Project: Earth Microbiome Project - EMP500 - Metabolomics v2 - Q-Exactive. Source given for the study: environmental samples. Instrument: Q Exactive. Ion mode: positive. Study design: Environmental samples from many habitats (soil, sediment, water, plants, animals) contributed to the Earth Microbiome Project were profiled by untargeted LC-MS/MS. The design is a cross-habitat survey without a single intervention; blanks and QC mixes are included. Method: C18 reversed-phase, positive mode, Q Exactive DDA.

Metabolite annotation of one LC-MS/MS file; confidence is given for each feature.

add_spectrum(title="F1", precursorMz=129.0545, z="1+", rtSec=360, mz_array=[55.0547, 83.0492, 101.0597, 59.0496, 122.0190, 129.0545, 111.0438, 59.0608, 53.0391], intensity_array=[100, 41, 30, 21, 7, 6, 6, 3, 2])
Ion C6H9O3+, likely [M+H]+ of C6H8O3; structure open. Likely class: Lactones.
Assigned peaks: m/z 129.0545 C6H9O3+ (precursor); m/z 111.0438 C6H7O2+; m/z 101.0597 C5H9O2+; m/z 83.0492 C5H7O+; m/z 59.0496 C3H7O+; m/z 55.0547 C4H7+
Possible structures for C6H8O3 [M+H]+ (probability): Oxepane-2,7-dione, O=C1CCCCC(=O)O1 (0.14); none of these (0.86)

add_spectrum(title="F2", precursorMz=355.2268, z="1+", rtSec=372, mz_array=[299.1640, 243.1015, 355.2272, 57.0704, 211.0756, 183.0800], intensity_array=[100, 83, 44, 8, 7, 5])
The ion is C23H31O3+.
Assigned peaks: m/z 355.2272 C23H31O3+ (precursor); m/z 299.1640 C19H23O3+; m/z 243.1015 C15H15O3+; m/z 211.0756 C14H11O2+; m/z 183.0800 C13H11O+; m/z 57.0704 C4H9+

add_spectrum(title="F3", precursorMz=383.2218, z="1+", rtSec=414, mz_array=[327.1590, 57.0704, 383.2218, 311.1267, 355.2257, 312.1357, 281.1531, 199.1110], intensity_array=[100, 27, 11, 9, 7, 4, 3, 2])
Tentative composition C24H31O4+.
Assigned peaks: m/z 383.2218 C24H31O4+ (precursor); m/z 355.2257 C23H31O3+; m/z 327.1590 C20H23O4+; m/z 311.1267 C19H19O4+; m/z 57.0704 C4H9+

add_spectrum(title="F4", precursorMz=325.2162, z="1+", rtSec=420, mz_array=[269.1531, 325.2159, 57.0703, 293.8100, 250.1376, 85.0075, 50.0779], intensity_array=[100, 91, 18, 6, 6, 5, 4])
The ion is C22H29O2+.
Assigned peaks: m/z 325.2159 C22H29O2+ (precursor); m/z 269.1531 C18H21O2+; m/z 57.0703 C4H9+
Possible structures for C22H28O2 [M+H]+ (probability): 1-[4-(2,4-ditert-butylphenoxy)phenyl]ethanone, CC(=O)c1ccc(Oc2ccc(C(C)(C)C)cc2C(C)(C)C)cc1 (0.12); butyl 4-(4-pentylphenyl)benzoate, CCCCCc1ccc(-c2ccc(C(=O)OCCCC)cc2)cc1 (0.04); none of these (0.84)

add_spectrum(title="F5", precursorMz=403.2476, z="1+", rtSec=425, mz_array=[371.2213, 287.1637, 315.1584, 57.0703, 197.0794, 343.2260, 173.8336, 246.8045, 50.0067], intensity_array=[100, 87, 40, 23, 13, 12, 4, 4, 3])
Ion C24H35O5+, likely [M+H]+ of C24H34O5; structure open.
Assigned peaks: m/z 371.2213 C23H31O4+; m/z 343.2260 C22H31O3+; m/z 315.1584 C19H23O4+; m/z 287.1637 C18H23O3+; m/z 57.0703 C4H9+

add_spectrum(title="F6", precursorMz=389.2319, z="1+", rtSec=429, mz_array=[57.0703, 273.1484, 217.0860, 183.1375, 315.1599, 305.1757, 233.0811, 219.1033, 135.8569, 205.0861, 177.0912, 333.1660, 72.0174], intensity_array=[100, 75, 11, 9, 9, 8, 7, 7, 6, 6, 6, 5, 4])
The ion is C23H33O5+.
Assigned peaks: m/z 315.1599 C19H23O4+; m/z 305.1757 C18H25O4+; m/z 273.1484 C17H21O3+; m/z 233.0811 C13H13O4+; m/z 217.0860 C13H13O3+; m/z 205.0861 C12H13O3+; m/z 183.1375 C11H19O2+; m/z 177.0912 C11H13O2+; m/z 57.0703 C4H9+

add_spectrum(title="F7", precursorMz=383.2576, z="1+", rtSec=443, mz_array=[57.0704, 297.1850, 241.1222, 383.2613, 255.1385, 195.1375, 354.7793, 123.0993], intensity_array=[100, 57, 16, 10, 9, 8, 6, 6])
The ion is C25H35O3+.
Assigned peaks: m/z 383.2613 C25H35O3+ (precursor); m/z 297.1850 C20H25O2+; m/z 255.1385 C17H19O2+; m/z 241.1222 C16H17O2+; m/z 195.1375 C12H19O2+; m/z 57.0704 C4H9+

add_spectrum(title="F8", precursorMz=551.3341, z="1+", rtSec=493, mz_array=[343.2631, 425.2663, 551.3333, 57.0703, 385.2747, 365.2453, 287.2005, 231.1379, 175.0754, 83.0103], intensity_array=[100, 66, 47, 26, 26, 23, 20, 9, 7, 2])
Ion C32H48NaO6+, likely [M+Na]+ of C32H48O6; structure open.
Assigned peaks: m/z 551.3333 C32H48NaO6+ (precursor); m/z 425.2663 C25H38NaO4+; m/z 385.2747 C25H37O3+; m/z 365.2453 C23H34NaO2+; m/z 343.2631 C23H35O2+; m/z 287.2005 C19H27O2+; m/z 231.1379 C15H19O2+; m/z 175.0754 C11H11O2+; m/z 57.0703 C4H9+

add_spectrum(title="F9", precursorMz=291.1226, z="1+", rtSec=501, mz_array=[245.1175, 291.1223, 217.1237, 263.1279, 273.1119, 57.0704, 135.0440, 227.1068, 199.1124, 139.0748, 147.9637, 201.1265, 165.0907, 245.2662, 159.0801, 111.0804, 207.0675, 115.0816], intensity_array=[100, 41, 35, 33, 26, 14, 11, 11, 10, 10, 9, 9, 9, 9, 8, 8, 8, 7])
The ion is C16H19O5+.
Assigned peaks: m/z 291.1223 C16H19O5+ (precursor); m/z 273.1119 C16H17O4+; m/z 263.1279 C15H19O4+; m/z 245.1175 C15H17O3+; m/z 227.1068 C15H15O2+; m/z 201.1265 C14H17O+; m/z 199.1124 C14H15O+; m/z 165.0907 C10H13O2+; m/z 159.0801 C11H11O+; m/z 139.0748 C8H11O2+; m/z 135.0440 C8H7O2+; m/z 111.0804 C7H11O+; m/z 57.0704 C4H9+

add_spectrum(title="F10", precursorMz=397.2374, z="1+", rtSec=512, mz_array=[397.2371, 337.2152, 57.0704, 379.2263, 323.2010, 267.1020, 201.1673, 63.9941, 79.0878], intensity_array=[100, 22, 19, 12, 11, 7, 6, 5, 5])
The ion is C25H33O4+.
Assigned peaks: m/z 397.2371 C25H33O4+ (precursor); m/z 379.2263 C25H31O3+; m/z 337.2152 C23H29O2+; m/z 323.2010 C22H27O2+; m/z 267.1020 C17H15O3+; m/z 63.9941 C4O+•; m/z 57.0704 C4H9+

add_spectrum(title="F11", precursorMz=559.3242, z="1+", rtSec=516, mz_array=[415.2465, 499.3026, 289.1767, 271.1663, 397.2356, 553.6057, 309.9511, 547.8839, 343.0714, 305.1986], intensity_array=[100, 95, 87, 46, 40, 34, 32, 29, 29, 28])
Ion C30H48NaO8+, likely [M+Na]+ of C30H48O8; structure open.
Assigned peaks: m/z 499.3026 C28H44NaO6+; m/z 397.2356 C23H34NaO4+; m/z 289.1767 C16H26NaO3+; m/z 271.1663 C16H24NaO2+

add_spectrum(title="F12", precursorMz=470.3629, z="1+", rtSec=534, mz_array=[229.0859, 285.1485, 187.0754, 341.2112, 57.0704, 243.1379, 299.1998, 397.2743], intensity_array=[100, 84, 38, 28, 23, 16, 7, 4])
Ion C30H48NO3+, likely [M+NH4]+ of C30H44O3; structure open.
Assigned peaks: m/z 397.2743 C26H37O3+; m/z 341.2112 C22H29O3+; m/z 299.1998 C20H27O2+; m/z 285.1485 C18H21O3+; m/z 243.1379 C16H19O2+; m/z 229.0859 C14H13O3+; m/z 187.0754 C12H11O2+; m/z 57.0704 C4H9+

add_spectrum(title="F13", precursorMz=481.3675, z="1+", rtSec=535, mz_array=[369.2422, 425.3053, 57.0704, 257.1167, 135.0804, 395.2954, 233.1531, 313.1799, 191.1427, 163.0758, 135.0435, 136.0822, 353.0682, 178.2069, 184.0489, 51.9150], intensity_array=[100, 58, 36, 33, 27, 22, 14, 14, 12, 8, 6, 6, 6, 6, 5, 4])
Tentative composition C32H49O3+.
Assigned peaks: m/z 425.3053 C28H41O3+; m/z 395.2954 C27H39O2+; m/z 369.2422 C24H33O3+; m/z 313.1799 C20H25O3+; m/z 257.1167 C16H17O3+; m/z 233.1531 C15H21O2+; m/z 191.1427 C13H19O+; m/z 163.0758 C10H11O2+; m/z 135.0804 C9H11O+; m/z 135.0435 C8H7O2+; m/z 57.0704 C4H9+

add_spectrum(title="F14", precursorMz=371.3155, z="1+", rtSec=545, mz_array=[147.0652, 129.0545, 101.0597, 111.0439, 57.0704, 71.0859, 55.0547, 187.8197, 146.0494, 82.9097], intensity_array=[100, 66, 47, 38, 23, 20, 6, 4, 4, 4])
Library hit: Di(2-ethylhexyl) adipate; C22H42O4; [M+H]+; CCCCC(CC)COC(=O)CCCCC(=O)OCC(CC)CCCC. Belongs to Lipids and lipid-like molecules / Fatty Acyls.
Assigned peaks: m/z 147.0652 C6H11O4+; m/z 129.0545 C6H9O3+; m/z 111.0439 C6H7O2+; m/z 101.0597 C5H9O2+; m/z 71.0859 C5H11+; m/z 57.0704 C4H9+ (piece *CCCC); m/z 55.0547 C4H7+
